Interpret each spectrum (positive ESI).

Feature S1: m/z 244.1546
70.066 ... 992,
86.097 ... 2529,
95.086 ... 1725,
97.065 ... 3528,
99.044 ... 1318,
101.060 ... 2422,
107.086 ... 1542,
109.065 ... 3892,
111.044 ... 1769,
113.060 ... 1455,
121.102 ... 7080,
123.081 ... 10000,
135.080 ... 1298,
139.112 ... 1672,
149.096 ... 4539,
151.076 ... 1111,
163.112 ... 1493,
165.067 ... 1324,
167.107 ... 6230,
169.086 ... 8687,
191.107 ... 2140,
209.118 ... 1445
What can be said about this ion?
Ion formula C12H22NO4+; adduct and structure open. Confidence 1.00. It comes off at 2.8 min.
Annotated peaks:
  95.086 = C7H11+
  97.065 = C6H9O+
  99.044 = C5H7O2+
  101.060 = C5H9O2+
  107.086 = C8H11+
  109.065 = C7H9O+
  111.044 = C6H7O2+
  113.060 = C6H9O2+
  121.102 = C9H13+
  135.080 = C9H11O+
  139.112 = C9H15O+
  149.096 = C10H13O+ (loss of C2H9NO3)
  151.076 = C9H11O2+ (loss of C3H11NO2)
  163.112 = C11H15O+ (loss of CH7NO3)
  167.107 = C10H15O2+ (loss of C2H7NO2)
  169.086 = C9H13O3+ (loss of C3H9NO)
  191.107 = C12H15O2+ (loss of 2 H2O + NH3)
  209.118 = C12H17O3+ (loss of H2O + NH3)

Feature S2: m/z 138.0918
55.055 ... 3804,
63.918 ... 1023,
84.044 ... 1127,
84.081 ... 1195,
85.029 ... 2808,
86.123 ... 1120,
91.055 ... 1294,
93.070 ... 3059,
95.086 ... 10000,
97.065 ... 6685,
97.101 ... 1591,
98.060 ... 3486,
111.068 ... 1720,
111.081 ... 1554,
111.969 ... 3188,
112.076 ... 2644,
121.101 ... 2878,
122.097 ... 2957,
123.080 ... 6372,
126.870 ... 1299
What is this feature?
Ion formula C8H12NO+; adduct and structure open. Confidence 0.98. It comes off at 2.8 min.
Annotated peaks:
  55.055 = C4H7+ (loss of C4H5NO)
  84.044 = C4H6NO+ (loss of C4H6)
  84.081 = C5H10N+ (loss of C3H2O)
  91.055 = C7H7+ (loss of CH5NO)
  93.070 = C7H9+ (loss of CH3NO)
  95.086 = C7H11+ (loss of HNCO)
  97.065 = C6H9O+ (loss of C2H3N)
  98.060 = C5H8NO+ (loss of C3H4)
  111.081 = C7H11O+ (loss of HCN)
  112.076 = C6H10NO+ (loss of C2H2)

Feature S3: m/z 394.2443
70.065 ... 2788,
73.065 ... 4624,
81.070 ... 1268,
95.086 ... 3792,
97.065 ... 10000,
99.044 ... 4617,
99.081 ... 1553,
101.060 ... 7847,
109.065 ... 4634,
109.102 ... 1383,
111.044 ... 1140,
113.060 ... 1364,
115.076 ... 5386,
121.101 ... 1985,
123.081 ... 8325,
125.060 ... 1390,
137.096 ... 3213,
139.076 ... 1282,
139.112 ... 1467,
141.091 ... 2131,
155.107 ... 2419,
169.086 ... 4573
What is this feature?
Ion formula C18H36NO8+; adduct and structure open. Confidence 0.99. It comes off at 2.8 min.
Annotated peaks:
  73.065 = C4H9O+
  81.070 = C6H9+
  95.086 = C7H11+
  97.065 = C6H9O+
  99.044 = C5H7O2+
  99.081 = C6H11O+
  101.060 = C5H9O2+
  109.065 = C7H9O+
  109.102 = C8H13+
  111.044 = C6H7O2+
  113.060 = C6H9O2+
  115.076 = C6H11O2+
  121.101 = C9H13+
  125.060 = C7H9O2+
  137.096 = C9H13O+
  139.076 = C8H11O2+
  139.112 = C9H15O+
  141.091 = C8H13O2+
  155.107 = C9H15O2+
  169.086 = C9H13O3+

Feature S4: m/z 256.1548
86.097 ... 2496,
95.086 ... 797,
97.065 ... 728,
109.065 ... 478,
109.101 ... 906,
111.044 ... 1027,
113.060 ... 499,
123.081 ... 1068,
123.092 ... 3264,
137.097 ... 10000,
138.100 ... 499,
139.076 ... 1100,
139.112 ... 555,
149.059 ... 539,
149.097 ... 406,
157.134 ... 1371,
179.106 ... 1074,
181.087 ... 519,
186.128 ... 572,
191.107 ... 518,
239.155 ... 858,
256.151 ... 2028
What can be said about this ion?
Ion formula C13H22NO4+; adduct and structure open. Confidence 0.98. It comes off at 2.8 min.
Annotated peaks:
  95.086 = C7H11+
  97.065 = C6H9O+
  109.065 = C7H9O+
  109.101 = C8H13+
  111.044 = C6H7O2+
  113.060 = C6H9O2+
  137.097 = C9H13O+
  139.076 = C8H11O2+
  139.112 = C9H15O+
  149.097 = C10H13O+
  179.106 = C11H15O2+ (loss of C2H7NO2)
  181.087 = C10H13O3+ (loss of C3H9NO)
  191.107 = C12H15O2+ (loss of CH7NO2)

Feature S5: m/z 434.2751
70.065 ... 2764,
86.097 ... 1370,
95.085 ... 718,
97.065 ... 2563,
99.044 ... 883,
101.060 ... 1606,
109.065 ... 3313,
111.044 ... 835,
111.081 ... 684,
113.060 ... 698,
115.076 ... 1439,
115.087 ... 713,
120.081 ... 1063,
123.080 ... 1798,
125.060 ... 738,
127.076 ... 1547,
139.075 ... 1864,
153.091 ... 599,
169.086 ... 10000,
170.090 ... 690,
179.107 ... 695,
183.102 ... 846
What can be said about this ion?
Ion formula C21H40NO8+; adduct and structure open. Confidence 0.95. It comes off at 2.9 min.
Annotated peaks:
  95.085 = C7H11+
  97.065 = C6H9O+
  99.044 = C5H7O2+
  101.060 = C5H9O2+
  109.065 = C7H9O+
  111.044 = C6H7O2+
  111.081 = C7H11O+
  113.060 = C6H9O2+
  115.076 = C6H11O2+
  125.060 = C7H9O2+
  127.076 = C7H11O2+
  139.075 = C8H11O2+
  153.091 = C9H13O2+
  169.086 = C9H13O3+
  179.107 = C11H15O2+
  183.102 = C10H15O3+

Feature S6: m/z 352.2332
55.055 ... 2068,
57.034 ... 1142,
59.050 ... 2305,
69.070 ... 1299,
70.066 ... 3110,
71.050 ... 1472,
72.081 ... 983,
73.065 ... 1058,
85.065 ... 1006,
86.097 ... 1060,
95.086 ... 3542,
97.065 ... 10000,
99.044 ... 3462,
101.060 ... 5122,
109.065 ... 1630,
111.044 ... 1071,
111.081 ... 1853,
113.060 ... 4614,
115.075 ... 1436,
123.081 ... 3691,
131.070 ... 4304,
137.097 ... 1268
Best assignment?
Ion formula C16H34NO7+; adduct and structure open. Confidence 0.96. It comes off at 2.9 min.
Annotated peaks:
  55.055 = C4H7+
  57.034 = C3H5O+
  59.050 = C3H7O+
  69.070 = C5H9+
  71.050 = C4H7O+
  73.065 = C4H9O+
  85.065 = C5H9O+
  95.086 = C7H11+
  97.065 = C6H9O+
  99.044 = C5H7O2+
  101.060 = C5H9O2+
  109.065 = C7H9O+
  111.044 = C6H7O2+
  111.081 = C7H11O+
  113.060 = C6H9O2+
  115.075 = C6H11O2+
  131.070 = C6H11O3+
  137.097 = C9H13O+

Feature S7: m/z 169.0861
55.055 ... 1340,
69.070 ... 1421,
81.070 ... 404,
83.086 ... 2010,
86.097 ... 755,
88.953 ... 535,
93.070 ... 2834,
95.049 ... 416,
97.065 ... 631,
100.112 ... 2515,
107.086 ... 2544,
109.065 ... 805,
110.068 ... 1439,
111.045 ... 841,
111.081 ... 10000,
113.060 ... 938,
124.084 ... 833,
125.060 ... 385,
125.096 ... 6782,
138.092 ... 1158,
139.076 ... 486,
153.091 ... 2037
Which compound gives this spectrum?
Ion formula C9H13O3+; adduct and structure open. Confidence 1.00. It comes off at 2.9 min.
Annotated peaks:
  55.055 = C4H7+
  69.070 = C5H9+
  81.070 = C6H9+ (loss of C3H4O3)
  83.086 = C6H11+ (loss of C3H2O3)
  93.070 = C7H9+ (loss of C2H4O3)
  95.049 = C6H7O+ (loss of C3H6O2)
  97.065 = C6H9O+ (loss of C3H4O2)
  107.086 = C8H11+ (loss of CH2O3)
  109.065 = C7H9O+ (loss of C2H4O2)
  111.045 = C6H7O2+ (loss of C3H6O)
  111.081 = C7H11O+ (loss of C2H2O2)
  113.060 = C6H9O2+ (loss of C3H4O)
  125.096 = C8H13O+ (loss of CO2)
  139.076 = C8H11O2+ (loss of CH2O)

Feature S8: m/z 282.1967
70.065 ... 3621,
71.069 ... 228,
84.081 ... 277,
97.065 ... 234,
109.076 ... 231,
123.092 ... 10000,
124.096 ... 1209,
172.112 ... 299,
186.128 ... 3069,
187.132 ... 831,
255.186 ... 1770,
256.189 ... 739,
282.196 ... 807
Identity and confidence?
Ion formula C18H24N3+; adduct and structure open. Confidence 0.96. It comes off at 2.9 min.
Annotated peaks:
  70.065 = C4H8N+
  186.128 = C13H16N+ (loss of C5H8N2)
  255.186 = C17H23N2+ (loss of HCN)
  282.196 = C18H24N3+ precursor

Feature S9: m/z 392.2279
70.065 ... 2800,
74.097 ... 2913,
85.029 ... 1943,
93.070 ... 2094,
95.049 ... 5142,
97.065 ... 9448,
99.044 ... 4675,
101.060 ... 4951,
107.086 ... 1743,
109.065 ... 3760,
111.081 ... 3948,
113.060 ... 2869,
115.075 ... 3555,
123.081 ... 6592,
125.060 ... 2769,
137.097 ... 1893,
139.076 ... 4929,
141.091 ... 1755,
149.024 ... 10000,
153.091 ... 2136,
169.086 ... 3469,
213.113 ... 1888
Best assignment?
Ion formula C18H34NO8+; adduct and structure open. Confidence 0.98. It comes off at 3.0 min.
Annotated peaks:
  85.029 = C4H5O2+
  93.070 = C7H9+
  95.049 = C6H7O+
  97.065 = C6H9O+
  99.044 = C5H7O2+
  101.060 = C5H9O2+
  107.086 = C8H11+
  109.065 = C7H9O+
  111.081 = C7H11O+
  113.060 = C6H9O2+
  115.075 = C6H11O2+
  125.060 = C7H9O2+
  137.097 = C9H13O+
  139.076 = C8H11O2+
  141.091 = C8H13O2+
  149.024 = C8H5O3+
  153.091 = C9H13O2+
  169.086 = C9H13O3+
  213.113 = C11H17O4+

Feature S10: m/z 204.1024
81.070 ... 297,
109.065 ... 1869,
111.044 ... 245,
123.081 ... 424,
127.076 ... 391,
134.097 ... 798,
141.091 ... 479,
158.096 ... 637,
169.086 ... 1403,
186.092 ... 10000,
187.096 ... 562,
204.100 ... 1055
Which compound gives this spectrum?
Ion C12H14NO2+, likely [M+H]+ of C12H13NO2; structure open. Confidence 0.76. It comes off at 3.0 min.
Annotated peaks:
  109.065 = C7H9O+ (loss of C5H5NO)
  134.097 = C9H12N+ (loss of C3H2O2)
  158.096 = C11H12N+ (loss of CH2O2)
  186.092 = C12H12NO+ (loss of H2O)
Chance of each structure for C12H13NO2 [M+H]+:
  3-[(phenylamino)methylidene]pentane-2,4-dione, CC(=O)C(=CNc1ccccc1)C(C)=O: 0.25
  something else: 0.75

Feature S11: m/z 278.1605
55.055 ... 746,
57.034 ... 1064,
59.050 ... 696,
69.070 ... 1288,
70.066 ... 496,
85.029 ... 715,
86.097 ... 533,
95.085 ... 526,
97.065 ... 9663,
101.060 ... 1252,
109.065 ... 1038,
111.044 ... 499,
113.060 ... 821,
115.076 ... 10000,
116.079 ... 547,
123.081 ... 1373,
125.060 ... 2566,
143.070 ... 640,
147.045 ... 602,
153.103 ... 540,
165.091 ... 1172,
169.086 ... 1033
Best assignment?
Ion C12H24NO6+, likely [M+NH4]+ of C12H20O6; structure open. Confidence 0.91. It comes off at 3.0 min.
Annotated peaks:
  55.055 = C4H7+
  57.034 = C3H5O+
  59.050 = C3H7O+
  69.070 = C5H9+
  85.029 = C4H5O2+
  95.085 = C7H11+
  97.065 = C6H9O+
  101.060 = C5H9O2+
  109.065 = C7H9O+
  111.044 = C6H7O2+
  113.060 = C6H9O2+
  115.076 = C6H11O2+
  125.060 = C7H9O2+
  143.070 = C7H11O3+
  147.045 = C9H7O2+
  165.091 = C10H13O2+
  169.086 = C9H13O3+

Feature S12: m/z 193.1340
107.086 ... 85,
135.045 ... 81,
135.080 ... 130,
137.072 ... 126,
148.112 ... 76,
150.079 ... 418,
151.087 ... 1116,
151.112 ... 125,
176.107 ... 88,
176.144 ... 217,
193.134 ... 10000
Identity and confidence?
Best ion formula, uncertain: C11H17N2O+. Confidence 0.67. It comes off at 3.0 min.
Annotated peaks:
  107.086 = C8H11+ (loss of C3H6N2O)
  135.080 = C9H11O+ (loss of C2H6N2)
  137.072 = C7H9N2O+ (loss of C4H8)
  148.112 = C10H14N+ (loss of CH3NO)
  150.079 = C8H10N2O+•
  151.087 = C8H11N2O+ (loss of C3H6)
  151.112 = C10H15O+ (loss of CH2N2)
  176.107 = C11H14NO+ (loss of NH3)
  193.134 = C11H17N2O+ precursor
Chance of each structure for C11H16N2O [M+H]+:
  Le-pyrrolopyrazine B, CC(C)Cc1ncc2n(c1=O)CCC2: 0.13
  something else: 0.87

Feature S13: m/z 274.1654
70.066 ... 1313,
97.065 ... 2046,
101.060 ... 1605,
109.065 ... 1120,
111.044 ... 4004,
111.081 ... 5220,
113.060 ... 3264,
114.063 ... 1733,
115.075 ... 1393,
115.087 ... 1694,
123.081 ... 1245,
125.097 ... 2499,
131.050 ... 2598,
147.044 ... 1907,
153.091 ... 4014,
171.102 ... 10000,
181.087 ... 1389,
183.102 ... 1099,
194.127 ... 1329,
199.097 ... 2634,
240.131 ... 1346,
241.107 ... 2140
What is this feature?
Ion C13H24NO5+, likely [M+NH4]+ of C13H20O5; structure open. Confidence 0.94. It comes off at 3.0 min.
Annotated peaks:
  97.065 = C6H9O+
  101.060 = C5H9O2+
  109.065 = C7H9O+
  111.044 = C6H7O2+
  111.081 = C7H11O+
  113.060 = C6H9O2+
  115.075 = C6H11O2+
  125.097 = C8H13O+
  131.050 = C9H7O+
  147.044 = C9H7O2+
  153.091 = C9H13O2+
  171.102 = C9H15O3+
  181.087 = C10H13O3+ (loss of C3H11NO2)
  183.102 = C10H15O3+ (loss of C3H9NO2)
  199.097 = C10H15O4+ (loss of C3H9NO)

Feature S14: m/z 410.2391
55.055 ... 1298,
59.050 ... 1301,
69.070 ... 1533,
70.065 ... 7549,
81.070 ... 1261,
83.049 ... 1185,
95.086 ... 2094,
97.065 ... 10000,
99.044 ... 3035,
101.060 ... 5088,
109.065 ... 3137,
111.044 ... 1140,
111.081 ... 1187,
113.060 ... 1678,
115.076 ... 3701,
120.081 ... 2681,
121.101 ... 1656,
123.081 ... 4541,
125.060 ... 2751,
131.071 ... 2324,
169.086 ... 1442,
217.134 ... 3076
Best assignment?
Ion formula C18H36NO9+; adduct and structure open. Confidence 0.91. It comes off at 3.0 min.
Annotated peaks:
  55.055 = C4H7+
  59.050 = C3H7O+
  69.070 = C5H9+
  81.070 = C6H9+
  83.049 = C5H7O+
  95.086 = C7H11+
  97.065 = C6H9O+
  99.044 = C5H7O2+
  101.060 = C5H9O2+
  109.065 = C7H9O+
  111.044 = C6H7O2+
  111.081 = C7H11O+
  113.060 = C6H9O2+
  115.076 = C6H11O2+
  121.101 = C9H13+
  125.060 = C7H9O2+
  131.071 = C6H11O3+
  169.086 = C9H13O3+

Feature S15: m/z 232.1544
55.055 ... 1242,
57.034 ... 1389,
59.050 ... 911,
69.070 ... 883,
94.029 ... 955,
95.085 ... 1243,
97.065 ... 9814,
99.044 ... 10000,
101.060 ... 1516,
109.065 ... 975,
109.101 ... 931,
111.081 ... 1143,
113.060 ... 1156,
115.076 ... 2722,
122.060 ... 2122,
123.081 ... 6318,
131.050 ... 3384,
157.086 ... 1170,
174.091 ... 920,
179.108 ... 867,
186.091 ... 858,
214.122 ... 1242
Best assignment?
Ion formula C11H22NO4+; adduct and structure open. Confidence 1.00. It comes off at 3.0 min.
Annotated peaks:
  55.055 = C4H7+
  57.034 = C3H5O+
  59.050 = C3H7O+
  69.070 = C5H9+
  95.085 = C7H11+
  97.065 = C6H9O+
  99.044 = C5H7O2+
  101.060 = C5H9O2+
  109.065 = C7H9O+
  109.101 = C8H13+
  111.081 = C7H11O+
  113.060 = C6H9O2+
  115.076 = C6H11O2+
  157.086 = C8H13O3+ (loss of C3H9NO)
  179.108 = C11H15O2+ (loss of 2 H2O + NH3)

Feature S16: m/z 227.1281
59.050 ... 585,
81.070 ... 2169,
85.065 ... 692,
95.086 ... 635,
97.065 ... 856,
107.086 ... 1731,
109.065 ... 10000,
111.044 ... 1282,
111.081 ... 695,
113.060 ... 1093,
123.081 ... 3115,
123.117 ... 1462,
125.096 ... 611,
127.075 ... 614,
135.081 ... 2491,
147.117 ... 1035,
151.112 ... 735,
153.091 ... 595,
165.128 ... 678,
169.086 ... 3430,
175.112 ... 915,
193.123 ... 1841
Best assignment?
Ion formula C12H19O4+; adduct and structure open. Confidence 1.00. It comes off at 3.0 min.
Annotated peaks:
  59.050 = C3H7O+
  81.070 = C6H9+
  85.065 = C5H9O+
  95.086 = C7H11+
  97.065 = C6H9O+
  107.086 = C8H11+
  109.065 = C7H9O+
  111.044 = C6H7O2+
  111.081 = C7H11O+
  113.060 = C6H9O2+
  123.117 = C9H15+
  125.096 = C8H13O+
  127.075 = C7H11O2+
  135.081 = C9H11O+ (loss of C3H8O3)
  147.117 = C11H15+ (loss of CH4O4)
  151.112 = C10H15O+ (loss of C2H4O3)
  153.091 = C9H13O2+ (loss of C3H6O2)
  165.128 = C11H17O+ (loss of CH2O3)
  169.086 = C9H13O3+ (loss of C3H6O)

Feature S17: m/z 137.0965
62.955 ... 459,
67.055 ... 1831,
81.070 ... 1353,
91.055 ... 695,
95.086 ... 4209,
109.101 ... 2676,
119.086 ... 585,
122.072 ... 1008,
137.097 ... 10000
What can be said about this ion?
Ion formula C9H13O+; adduct and structure open. Confidence 1.00. It comes off at 3.1 min.
Annotated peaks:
  67.055 = C5H7+ (loss of C4H6O)
  81.070 = C6H9+ (loss of C3H4O)
  91.055 = C7H7+ (loss of C2H6O)
  95.086 = C7H11+ (loss of C2H2O)
  109.101 = C8H13+ (loss of CO)
  119.086 = C9H11+ (loss of H2O)
  122.072 = C8H10O+•
  137.097 = C9H13O+ precursor

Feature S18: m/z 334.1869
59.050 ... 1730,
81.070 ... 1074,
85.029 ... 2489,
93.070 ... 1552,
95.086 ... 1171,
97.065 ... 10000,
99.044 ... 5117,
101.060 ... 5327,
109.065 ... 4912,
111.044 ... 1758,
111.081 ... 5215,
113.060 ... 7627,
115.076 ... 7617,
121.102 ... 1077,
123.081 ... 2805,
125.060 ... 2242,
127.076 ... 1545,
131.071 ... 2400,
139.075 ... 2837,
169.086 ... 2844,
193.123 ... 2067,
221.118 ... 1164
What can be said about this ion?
Ion C15H28NO7+, likely [M+NH4]+ of C15H24O7; structure open. Confidence 0.90. It comes off at 3.1 min.
Annotated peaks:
  59.050 = C3H7O+
  81.070 = C6H9+
  85.029 = C4H5O2+
  93.070 = C7H9+
  95.086 = C7H11+
  97.065 = C6H9O+
  99.044 = C5H7O2+
  101.060 = C5H9O2+
  109.065 = C7H9O+
  111.044 = C6H7O2+
  111.081 = C7H11O+
  113.060 = C6H9O2+
  115.076 = C6H11O2+
  121.102 = C9H13+
  125.060 = C7H9O2+
  127.076 = C7H11O2+
  131.071 = C6H11O3+
  139.075 = C8H11O2+
  169.086 = C9H13O3+
  193.123 = C12H17O2+
  221.118 = C13H17O3+

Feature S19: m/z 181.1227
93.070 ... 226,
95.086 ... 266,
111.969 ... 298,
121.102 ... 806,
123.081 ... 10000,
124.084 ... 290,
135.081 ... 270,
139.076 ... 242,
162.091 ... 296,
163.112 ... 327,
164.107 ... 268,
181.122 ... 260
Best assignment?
Ion C11H17O2+, likely [M+H]+ of C11H16O2; structure open. Confidence 0.95. It comes off at 3.1 min.
Annotated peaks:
  121.102 = C9H13+ (loss of C2H4O2)
  181.122 = C11H17O2+ precursor
Chance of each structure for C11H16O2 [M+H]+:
  3,4,4-trimethyl-5-(2-oxopropyl)cyclopent-2-en-1-one, CC(=O)CC1C(=O)C=C(C)C1(C)C: 0.07
  3-methyl-2-(3-oxobutyl)cyclohex-2-en-1-one, CC(=O)CCC1=C(C)CCCC1=O: 0.06
  something else: 0.87

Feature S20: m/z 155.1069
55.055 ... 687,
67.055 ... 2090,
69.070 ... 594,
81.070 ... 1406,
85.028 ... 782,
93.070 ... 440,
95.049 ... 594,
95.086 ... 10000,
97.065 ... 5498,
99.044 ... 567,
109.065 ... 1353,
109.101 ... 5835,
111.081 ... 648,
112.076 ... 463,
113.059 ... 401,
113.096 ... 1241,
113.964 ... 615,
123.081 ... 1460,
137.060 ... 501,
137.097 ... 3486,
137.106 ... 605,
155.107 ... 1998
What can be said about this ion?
Ion formula C9H15O2+; adduct and structure open. Confidence 1.00. It comes off at 3.1 min.
Annotated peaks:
  55.055 = C4H7+
  67.055 = C5H7+ (loss of C4H8O2)
  69.070 = C5H9+ (loss of C4H6O2)
  81.070 = C6H9+ (loss of C3H6O2)
  85.028 = C4H5O2+ (loss of C5H10)
  93.070 = C7H9+ (loss of C2H6O2)
  95.049 = C6H7O+ (loss of C3H8O)
  95.086 = C7H11+ (loss of C2H4O2)
  97.065 = C6H9O+ (loss of C3H6O)
  99.044 = C5H7O2+ (loss of C4H8)
  109.065 = C7H9O+ (loss of C2H6O)
  109.101 = C8H13+ (loss of CH2O2)
  111.081 = C7H11O+ (loss of C2H4O)
  113.059 = C6H9O2+ (loss of C3H6)
  113.096 = C7H13O+ (loss of C2H2O)
  137.097 = C9H13O+ (loss of H2O)
  155.107 = C9H15O2+ precursor

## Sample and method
Species: Homo sapiens
Instrument: Q Exactive
Treatment: peroxymonosulfate bleaching
Material: tooth crown (enamel and dentin)
Method: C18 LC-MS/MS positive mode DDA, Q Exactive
Project: phase 3 300 human teeth samples
